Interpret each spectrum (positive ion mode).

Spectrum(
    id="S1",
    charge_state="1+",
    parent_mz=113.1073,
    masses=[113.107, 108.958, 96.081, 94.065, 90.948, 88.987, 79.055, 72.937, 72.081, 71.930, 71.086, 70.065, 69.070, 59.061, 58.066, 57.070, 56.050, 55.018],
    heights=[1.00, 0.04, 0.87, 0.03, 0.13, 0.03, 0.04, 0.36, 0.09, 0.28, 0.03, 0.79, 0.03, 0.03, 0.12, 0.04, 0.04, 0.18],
    annotation=["precursor", "", "C6H10N+ (NH3 lost)", "", "", "", "", "", "C4H10N+ (C2H3N lost)", "", "", "C4H8N+ (C2H5N lost)", "", "", "C3H8N+ (C3H5N lost)", "C4H9+ (C2H4N2 lost)", "C3H6N+ (C3H7N lost)", ""]
)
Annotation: Ion C6H13N2+, likely [M+H]+ of C6H12N2; structure open. Retention 315 s.

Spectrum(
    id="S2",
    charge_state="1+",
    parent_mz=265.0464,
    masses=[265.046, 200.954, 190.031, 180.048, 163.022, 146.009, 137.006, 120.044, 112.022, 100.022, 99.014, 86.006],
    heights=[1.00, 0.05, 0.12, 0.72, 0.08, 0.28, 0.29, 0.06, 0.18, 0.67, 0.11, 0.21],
    annotation=["precursor", "", "C10H8NOS+ (C2H5NS lost)", "C9H10NOS+ (C3H3NS lost)", "C9H7OS+", "C5H8NS2+", "C7H5OS+", "C7H6NO+", "C5H6NS+", "C4H6NS+", "", "C3H4NS+"]
)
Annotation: Ion C12H13N2OS2+, likely [M+H]+ of C12H12N2OS2; structure open. Likely class: Phenols. Retention 301 s.
Ranked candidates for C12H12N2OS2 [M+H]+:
  Oc1ccccc1C1=NC(C2N=CCS2)CS1 (in silico): 15%
  not listed: 85%

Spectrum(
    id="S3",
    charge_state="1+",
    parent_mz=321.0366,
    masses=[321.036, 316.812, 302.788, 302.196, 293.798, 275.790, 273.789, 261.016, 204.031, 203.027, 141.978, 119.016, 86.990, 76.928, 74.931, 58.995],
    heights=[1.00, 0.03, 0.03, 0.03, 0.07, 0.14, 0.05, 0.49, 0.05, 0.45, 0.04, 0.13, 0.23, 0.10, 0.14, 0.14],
    annotation=["precursor", "", "", "", "", "", "", "C12H9N2OS2+ (C2H4O2 lost)", "", "C10H7N2OS+", "C5H4NS2+", "C4H7O2S+", "C3H3OS+", "", "", "C2H3S+"]
)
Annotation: Ion C14H13N2O3S2+, likely [M+H]+ of C14H12N2O3S2; structure open. Likely class: Carboxylic acids and derivatives. Retention 321 s.
Ranked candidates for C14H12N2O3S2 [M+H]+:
  COC(=O)C1CSC(c2csc(-c3ccccc3O)n2)=N1: 51%
  COC(=O)C1CSC(C=Cc2nc3ccc(O)cc3s2)=N1: 5%
  not listed: 44%

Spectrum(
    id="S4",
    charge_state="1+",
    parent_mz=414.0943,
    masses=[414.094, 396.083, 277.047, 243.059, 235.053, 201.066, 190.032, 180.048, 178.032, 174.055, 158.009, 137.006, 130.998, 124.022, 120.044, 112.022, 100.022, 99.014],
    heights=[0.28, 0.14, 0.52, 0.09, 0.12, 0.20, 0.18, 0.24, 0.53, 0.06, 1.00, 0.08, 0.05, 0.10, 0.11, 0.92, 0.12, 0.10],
    annotation=["precursor", "C20H18N3O2S2+ (H2O lost)", "C13H13N2OS2+", "C13H11N2OS+", "C11H11N2O2S+", "C11H9N2O2+", "C10H8NOS+", "C9H10NOS+", "C9H8NOS+", "C10H8NO2+", "C6H8NS2+", "C7H5OS+", "C5H7S2+", "C6H6NS+", "C7H6NO+", "C5H6NS+", "C4H6NS+", ""]
)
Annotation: Ion C20H20N3O3S2+, likely [M+H]+ of C20H19N3O3S2; structure open. Retention 310 s.

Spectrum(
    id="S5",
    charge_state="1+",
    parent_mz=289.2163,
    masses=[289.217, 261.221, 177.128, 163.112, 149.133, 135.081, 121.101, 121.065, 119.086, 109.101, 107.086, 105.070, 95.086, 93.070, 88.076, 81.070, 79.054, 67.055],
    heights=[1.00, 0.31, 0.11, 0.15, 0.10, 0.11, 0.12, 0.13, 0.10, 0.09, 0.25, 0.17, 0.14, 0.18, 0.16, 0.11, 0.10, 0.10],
    annotation=["precursor", "C18H29O+ (CO lost)", "C12H17O+", "C11H15O+", "C11H17+", "C9H11O+", "C9H13+", "C8H9O+", "C9H11+", "C8H13+", "C8H11+", "C8H9+", "C7H11+", "C7H9+", "", "C6H9+", "C6H7+", "C5H7+"]
)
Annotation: Composition C19H29O2+; not identified further. Retention 302 s.

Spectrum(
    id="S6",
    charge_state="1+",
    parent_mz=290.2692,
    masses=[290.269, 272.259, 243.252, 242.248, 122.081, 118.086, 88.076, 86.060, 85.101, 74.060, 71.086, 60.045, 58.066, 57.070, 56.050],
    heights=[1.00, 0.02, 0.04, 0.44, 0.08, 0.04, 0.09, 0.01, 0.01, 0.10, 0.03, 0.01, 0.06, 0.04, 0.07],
    annotation=["precursor", "", "", "C15H32NO+ (CH4O2 lost)", "C4H12NO3+", "C5H12NO2+", "C4H10NO+", "", "", "C3H8NO+", "C5H11+", "", "C3H8N+", "C4H9+", "C3H6N+"]
)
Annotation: Composition C16H36NO3+; not identified further. Likely class: Organonitrogen compounds. Retention 306 s.

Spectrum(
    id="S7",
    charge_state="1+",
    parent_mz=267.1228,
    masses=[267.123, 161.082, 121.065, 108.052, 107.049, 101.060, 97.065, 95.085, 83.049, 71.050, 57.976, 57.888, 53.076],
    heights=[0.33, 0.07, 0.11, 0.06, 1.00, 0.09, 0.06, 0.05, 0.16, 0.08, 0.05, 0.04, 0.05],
    annotation=["precursor", "C7H13O4+", "C8H9O+", "", "C7H7O+", "C5H9O2+", "C6H9O+", "C7H11+", "C5H7O+", "C4H7O+", "", "", ""]
)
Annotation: Composition C14H19O5+; not identified further. Retention 317 s.

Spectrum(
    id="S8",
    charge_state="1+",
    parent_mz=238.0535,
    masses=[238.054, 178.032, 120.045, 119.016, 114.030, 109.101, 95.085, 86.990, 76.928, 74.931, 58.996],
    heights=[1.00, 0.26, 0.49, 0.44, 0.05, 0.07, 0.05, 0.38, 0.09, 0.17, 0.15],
    annotation=["precursor", "C9H8NOS+ (C2H4O2 lost)", "C7H6NO+", "C4H7O2S+", "", "", "", "C3H3OS+", "", "", "C2H3S+"]
)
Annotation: Ion C11H12NO3S+, likely [M+H]+ of C11H11NO3S; structure open. Likely class: Carboxylic acids and derivatives. Retention 307 s.
Ranked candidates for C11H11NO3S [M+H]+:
  COC(=O)C1CSC(c2ccccc2O)=N1: 46%
  not listed: 54%

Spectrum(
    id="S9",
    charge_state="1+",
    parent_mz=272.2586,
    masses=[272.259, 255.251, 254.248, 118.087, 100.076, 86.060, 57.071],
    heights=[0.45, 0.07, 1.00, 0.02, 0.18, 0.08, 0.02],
    annotation=["precursor", "", "C16H32NO+ (H2O lost)", "", "C5H10NO+", "C4H8NO+", ""]
)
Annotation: Ion C16H34NO2+, likely [M+H]+ of C16H33NO2; structure open. Retention 312 s.
Ranked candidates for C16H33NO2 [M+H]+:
  CCCCCCCCCCCCN1CCOC(O)C1 (in silico): 11%
  not listed: 89%

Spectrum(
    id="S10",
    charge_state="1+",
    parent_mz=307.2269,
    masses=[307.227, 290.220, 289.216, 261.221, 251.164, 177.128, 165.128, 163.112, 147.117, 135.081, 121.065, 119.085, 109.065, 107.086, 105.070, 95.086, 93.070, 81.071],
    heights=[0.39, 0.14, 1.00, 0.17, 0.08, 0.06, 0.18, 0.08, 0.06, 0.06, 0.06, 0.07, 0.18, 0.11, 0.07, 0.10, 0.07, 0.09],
    annotation=["precursor", "", "C19H29O2+ (H2O lost)", "C18H29O+ (CH2O2 lost)", "C15H23O3+ (C4H8 lost)", "C12H17O+", "C11H17O+", "C11H15O+", "C11H15+", "C9H11O+", "C8H9O+", "C9H11+", "C7H9O+", "C8H11+", "C8H9+", "C7H11+", "C7H9+", "C6H9+"]
)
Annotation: Composition C19H31O3+; not identified further. Retention 302 s.
Ranked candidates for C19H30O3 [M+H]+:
  9-(3-methyl-5-pentylfuran-2-yl)non-8-enoic acid, CCCCCc1cc(C)c(C=CCCCCCCC(=O)O)o1: 17%
  not listed: 83%

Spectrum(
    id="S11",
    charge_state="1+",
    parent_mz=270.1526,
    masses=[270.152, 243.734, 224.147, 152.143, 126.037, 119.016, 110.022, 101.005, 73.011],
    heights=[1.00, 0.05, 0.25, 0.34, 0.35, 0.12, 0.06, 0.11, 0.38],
    annotation=["precursor", "", "C13H22NS+ (CH2O2 lost)", "C10H18N+", "C6H8NS+", "C4H7O2S+", "", "C4H5OS+", "C3H5S+"]
)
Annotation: Ion C14H24NO2S+, likely [M+H]+ of C14H23NO2S; structure open. Likely class: Carboxylic acids and derivatives. Retention 319 s.
Ranked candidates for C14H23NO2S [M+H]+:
  CCCCCCCC=CC1=NC(C)(C(=O)O)CS1 (in silico): 12%
  not listed: 88%

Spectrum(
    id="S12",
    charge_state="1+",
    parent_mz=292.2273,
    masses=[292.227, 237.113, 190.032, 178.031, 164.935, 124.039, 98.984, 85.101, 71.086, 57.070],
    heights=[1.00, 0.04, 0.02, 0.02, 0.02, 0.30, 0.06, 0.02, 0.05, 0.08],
    annotation=["precursor", "", "", "", "", "C6H6NO2+", "", "C6H13+", "C5H11+", "C4H9+"]
)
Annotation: Composition C18H30NO2+; not identified further. Retention 316 s.
Ranked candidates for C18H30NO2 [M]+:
  1-dodecylpyridin-1-ium-4-carboxylic acid, CCCCCCCCCCCC[n+]1ccc(C(=O)O)cc1: 13%
  1-dodecylpyridin-1-ium-3-carboxylic acid, CCCCCCCCCCCC[n+]1cccc(C(=O)O)c1: 8%
  not listed: 79%

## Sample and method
Acquired on: Q Exactive
Preparation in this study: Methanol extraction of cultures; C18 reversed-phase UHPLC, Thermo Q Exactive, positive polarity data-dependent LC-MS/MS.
Sample: treatment: iron added; run type: standard
Title: Cheese culture extracts 20190516
Accession: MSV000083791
